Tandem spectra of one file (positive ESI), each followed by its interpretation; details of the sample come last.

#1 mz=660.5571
550.6308 999
660.5573 862 C41H74NO5+ precursor
339.2899 771 C21H39O3+
643.5303 283 C41H71O5+ (NH3 lost)
301.1423 222 C18H21O4+
361.2743 165 C23H37O3+
287.2378 160 C20H31O+
625.5175 154 C41H69O4+ (H2O + NH3 lost)
269.2260 82 C20H29+
203.1793 59 C15H23+
313.2716 36
Annotation?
[M+NH4]+ of DG 18:1_20:4, C41H70O5 (rule-based lipid annotation). RT 454 s.

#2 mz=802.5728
802.5720 999 C45H82NNaO7P+ precursor
736.5574 263 C41H80NNaO6P+ (C4H2O lost)
733.5778 161
665.4725 147
759.5251 98 C43H77NaO7P+ (C2H5N lost)
664.4573 65
592.5750 64
184.0723 31
608.3965 25
661.5540 25
701.4100 22
552.3291 22
640.6226 19
496.2676 18
609.3925 17
164.0073 16 C2H8NNaO4P+
491.2518 11 C25H41NaO6P+
553.3315 11 C30H50O7P+
What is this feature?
Composition C45H82NNaO7P+; not identified further. This ion alone may not settle the call. RT 457 s.

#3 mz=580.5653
562.5577 999 C37H72NO2+ (H2O lost)
352.3586 489 C23H46NO+
302.1449 436
301.1407 385
264.2693 349 C18H34N+
250.2508 147
352.2357 76
544.5398 66
268.2610 51
292.3003 50 C20H38N+
282.2768 45
252.2652 38
563.5806 34
352.2786 32
238.2569 31
Which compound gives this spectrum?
Cer 37:1;O2, C37H73NO3, [M+H]+; ceramide by its class-specific fragments. RT 461 s.

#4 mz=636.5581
264.2686 999 C18H34N+
552.5344 750 C35H70NO3+ (C4H4O2 lost)
636.5538 582 C39H74NO5+ precursor
601.5170 564 C39H69O4+ (H2O + NH3 lost)
313.2726 473 C19H37O3+
534.5246 436 C35H68NO2+ (C4H6O3 lost)
478.3870 330 C29H52NO4+ (C10H22O lost)
282.2793 288 C18H36NO+
363.2890 269 C23H39O3+
619.5305 254 C39H71O5+ (NH3 lost)
449.3406 208
391.2834 118
289.2525 115 C20H33O+
552.6275 71
474.4845 48
271.2415 38
149.0218 35
535.5312 34
What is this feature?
Composition C39H74NO5+; not identified further. Class: Glycerolipids. RT 465 s.

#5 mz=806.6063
756.5852 999 C43H83NO7P+ (C4H2 lost)
748.5970 824 C45H83NO5P+ (C2H2O2 lost)
607.5651 664 C39H75O4+ (C8H10NO3P lost)
415.3195 501 C27H43O3+
392.2920 389 C20H43NO4P+
413.2652 364 C19H42O7P+
365.3055 310 C23H41O3+
665.5828 199
184.0727 190 C5H15NO4P+
653.5110 170
615.5798 105
387.2890 100 C25H39O3+
697.4797 75
420.3220 64 C22H47NO4P+
538.3235 40
307.3030 31
653.6165 30
What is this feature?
Composition C47H85NO7P+; not identified further. Class: Glycerophospholipids. RT 468 s.

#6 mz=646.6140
628.6037 999 C42H78NO2+ (H2O lost)
642.5822 637
646.6112 347 C42H80NO3+ precursor
262.2532 294 C18H32N+
610.5931 97 C42H76NO+ (2 H2O lost)
264.2693 79 C18H34N+
280.2635 48 C18H34NO+
603.5352 45
602.5900 32
Identity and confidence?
C42H80NO3+; most likely C42H79NO3 as [M+H]+. No structure assigned. Class: Sphingolipids. RT 483 s.

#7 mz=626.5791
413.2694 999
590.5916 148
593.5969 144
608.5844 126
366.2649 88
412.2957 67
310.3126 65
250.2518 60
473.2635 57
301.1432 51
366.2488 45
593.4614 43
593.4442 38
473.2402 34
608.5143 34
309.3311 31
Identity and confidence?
Unknown. RT 493 s.

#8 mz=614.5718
579.5345 999 C37H71O4+ (H2O + NH3 lost)
341.3056 180 C21H41O3+
313.2741 176 C19H37O3+
614.5710 163 C37H76NO5+ precursor
What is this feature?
Best ion formula, uncertain: C37H76NO5+. RT 503 s.

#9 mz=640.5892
605.5504 999 C39H73O4+ (H2O + NH3 lost)
339.2894 616 C21H39O3+
341.3054 579 C21H41O3+
640.5881 435 C39H78NO5+ precursor
623.5635 91 C39H75O5+ (NH3 lost)
What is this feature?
diacylglycerol; DG 18:0_18:1; C39H74O5; [M+NH4]+. RT 505 s.

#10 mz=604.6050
534.5242 999 C35H68NO2+ (C5H10 lost)
264.2688 554 C18H34N+
604.6016 494 C40H78NO2+ precursor
516.5145 259 C35H66NO+ (C5H12O lost)
294.2771 78
282.2768 77
252.2670 65 C17H34N+
586.5911 42 C40H76NO+ (H2O lost)
Best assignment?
Composition C40H78NO2+; not identified further. Class: Sphingolipids. RT 507 s.

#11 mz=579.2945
301.1404 999 C16H22NaO4+
149.0228 834 C8H5O3+
391.2826 217
579.2913 102 C32H44NaO8+ precursor
167.0329 65 C8H7O4+
279.1593 54 C16H23O4+
Which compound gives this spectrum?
Composition C32H44NaO8+; not identified further. RT 529 s.

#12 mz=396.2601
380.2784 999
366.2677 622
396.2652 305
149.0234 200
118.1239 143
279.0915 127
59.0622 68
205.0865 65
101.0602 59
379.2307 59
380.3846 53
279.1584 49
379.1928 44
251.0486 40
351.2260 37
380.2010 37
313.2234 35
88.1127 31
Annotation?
Unknown. RT 575 s.

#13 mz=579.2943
301.1414 999 C16H22NaO4+
579.2919 123 C32H44NaO8+ precursor
352.3564 33
Annotation?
Composition C32H44NaO8+; not identified further. RT 578 s.

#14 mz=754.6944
754.6870 999 C46H92NO6+ precursor
722.4999 683
722.7381 492
509.4586 319 C32H61O4+
704.7319 252
495.4401 208 C31H59O4+
481.4239 163 C30H57O4+
537.4901 101 C34H65O4+
523.4738 88 C33H63O4+
274.2740 73 C16H36NO2+
705.7020 55
722.5909 42
705.4781 32
607.5668 31 C39H75O4+ (C7H17NO2 lost)
409.3875 27
467.4091 22
Best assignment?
Lipid: TG 43:0 (C46H88O6, [M+NH4]+). RT 591 s.

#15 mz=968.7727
968.7720 999 C63H102NO6+ precursor
623.5042 282 C41H67O4+
885.6778 162
921.7479 154
695.5062 41 C47H67O4+
951.7466 32 C63H99O6+ (NH3 lost)
311.2369 14 C22H31O+
313.2735 13 C19H37O3+
293.2274 10
Annotation?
Lipid: TG 60:12 (C63H98O6, [M+NH4]+). RT 597 s.

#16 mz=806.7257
806.7250 999 C50H96NO6+ precursor
535.4750 290 C34H63O4+
184.0730 194
549.4907 93 C35H65O4+
547.4724 64 C35H63O4+
521.4620 53
533.4562 50 C34H61O4+
561.4878 38 C36H65O4+
563.5021 33 C36H67O4+
509.4557 31 C32H61O4+
414.2726 31
507.4428 25 C32H59O4+
415.2682 23
789.7902 19
743.4655 18
771.6525 16
721.4725 14
299.2567 13 C18H35O3+
Identity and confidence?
[M+NH4]+ of TG 47:2, C50H92O6 (rule-based lipid annotation). RT 601 s.

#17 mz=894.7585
894.7566 999 C57H100NO6+ precursor
794.7258 964 C49H96NO6+ (C8H4 lost)
549.4881 412 C35H65O4+
523.4692 275 C33H63O4+
521.4562 220 C33H61O4+
551.5038 86 C35H67O4+
495.4397 74 C31H59O4+
623.5051 67 C41H67O4+
621.4894 47 C41H65O4+
535.4702 47 C34H63O4+
577.5188 42 C37H69O4+
877.7173 33
794.5554 31
What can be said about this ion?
Composition C57H100NO6+; not identified further. Class: Glycerolipids. RT 603 s.

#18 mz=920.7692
920.7720 999 C59H102NO6+ precursor
782.7212 469
575.5018 177 C37H67O4+
509.4525 173
523.4721 137 C33H63O4+
537.4883 136 C34H65O4+
782.5710 124
599.5021 83 C39H67O4+
647.5007 40 C43H67O4+
903.7482 40 C59H99O6+ (NH3 lost)
623.5034 37 C41H67O4+
551.5068 28
495.4408 22 C31H59O4+
313.2733 21 C19H37O3+
577.5231 17
Identity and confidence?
Composition C59H102NO6+; not identified further. Class: Glycerolipids. RT 606 s.

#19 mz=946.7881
851.7106 999 C55H95O6+ (C6H9N lost)
946.7874 938 C61H104NO6+ precursor
601.5176 161 C39H69O4+
846.7559 119 C53H100NO6+ (C8H4 lost)
623.5018 39
929.7644 38
673.5178 34
Annotation?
Best ion formula, uncertain: C61H104NO6+. RT 609 s.

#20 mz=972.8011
972.8026 999 C63H106NO6+ precursor
927.7437 285 C61H99O6+ (C2H7N lost)
627.5349 141 C41H71O4+
651.5348 100 C43H71O4+
671.5001 48 C45H67O4+
955.7769 33 C63H103O6+ (NH3 lost)
341.3047 27 C21H41O3+
203.1786 11
269.2265 9
Best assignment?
[M+NH4]+ of TG 60:10, C63H102O6 (rule-based lipid annotation). RT 615 s.

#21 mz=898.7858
898.7880 999 C57H104NO6+ precursor
577.5211 195
625.5208 125 C41H69O4+
551.5034 83 C35H67O4+
822.7558 78 C51H100NO6+ (C6H4 lost)
881.7619 76 C57H101O6+ (NH3 lost)
599.5031 50 C39H67O4+
863.7808 46
549.4899 31
313.2692 23
287.2371 20 C20H31O+
269.2265 11 C20H29+
339.2891 9 C21H39O3+
203.1787 9 C15H23+
895.9259 7
523.4739 7
Annotation?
Composition C57H104NO6+; not identified further. Class: Glycerolipids. RT 619 s.

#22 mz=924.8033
577.5204 999 C37H69O4+
924.8007 640 C59H106NO6+ precursor
850.7889 593
551.5046 549 C35H67O4+
579.5338 235 C37H71O4+
549.4877 78 C35H65O4+
623.5023 32
Annotation?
Composition C59H106NO6+; not identified further. Class: Glycerolipids. RT 632 s.

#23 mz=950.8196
932.7770 999 C61H104O6+•
931.7701 351
950.8133 226 C61H108NO6+ precursor
605.5508 52 C39H73O4+
932.3696 40
Identity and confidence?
C61H108NO6+; most likely C61H104O6 as [M+NH4]+. No structure assigned. RT 633 s.

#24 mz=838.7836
838.7854 999 C52H104NO6+ precursor
551.5027 512 C35H67O4+
579.5315 279 C37H71O4+
565.5195 204 C36H69O4+
537.4880 82 C34H65O4+
653.5476 32
593.5518 18
Annotation?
[M+NH4]+ of TG 49:0, C52H100O6 (rule-based lipid annotation). RT 639 s.

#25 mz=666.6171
369.3531 999 C27H45+
590.4268 368
666.6183 233 C45H80NO2+ precursor
235.1682 133 C15H23O2+
573.3979 100
551.5145 50
161.1306 50
147.1164 49 C11H15+
590.6390 39
590.5853 32
175.1497 30
Best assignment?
[M+NH4]+ of CE 18:2, C45H76O2 (rule-based lipid annotation). RT 644 s.

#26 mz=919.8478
919.8400 999 C57H111N2O6+ precursor
893.8286 635 C55H109N2O6+ (C2H2 lost)
873.7808 532 C55H103NO6+•
846.6700 144
858.7157 99
876.7225 65
614.8937 41
893.9344 38
59.0628 35
71.0619 33
615.8969 32
893.5552 27
592.3803 25
613.8939 21
What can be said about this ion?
Composition C57H111N2O6+; not identified further. This ion alone may not settle the call. RT 648 s.

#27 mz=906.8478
906.8511 999 C57H112NO6+ precursor
605.5510 406 C39H73O4+
607.5655 173 C39H75O4+
633.5820 119 C41H77O4+
579.5355 111 C37H71O4+
577.5198 46 C37H69O4+
635.5975 19 C41H79O4+
Annotation?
Level 3: TG 54:1 | C57H108O6 | [M+NH4]+. RT 660 s.

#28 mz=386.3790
369.3504 999 C27H45+ (NH3 lost)
371.3575 744
386.3788 122 C27H48N+ precursor
147.1159 115 C11H15+
161.1308 92
175.1470 62 C13H19+
135.1163 59 C10H15+
149.1323 51 C11H17+
259.2427 39
243.2111 32
368.2640 31
215.1794 30
Which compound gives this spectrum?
Composition C27H48N+; not identified further. RT 665 s.

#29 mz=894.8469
894.8513 999 C56H112NO6+ precursor
607.5671 579 C39H75O4+
579.5355 305 C37H71O4+
661.5919 130
369.3505 56 C27H45+
Which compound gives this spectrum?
triacylglycerol; TG 53:0; C56H108O6; [M+NH4]+. RT 666 s.

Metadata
Organism or sample type: Mus musculus
This injection: genotype: Abca1/Abcg1 double knockout, cone specific; time: 1 year old; material: retinal tissue
Project: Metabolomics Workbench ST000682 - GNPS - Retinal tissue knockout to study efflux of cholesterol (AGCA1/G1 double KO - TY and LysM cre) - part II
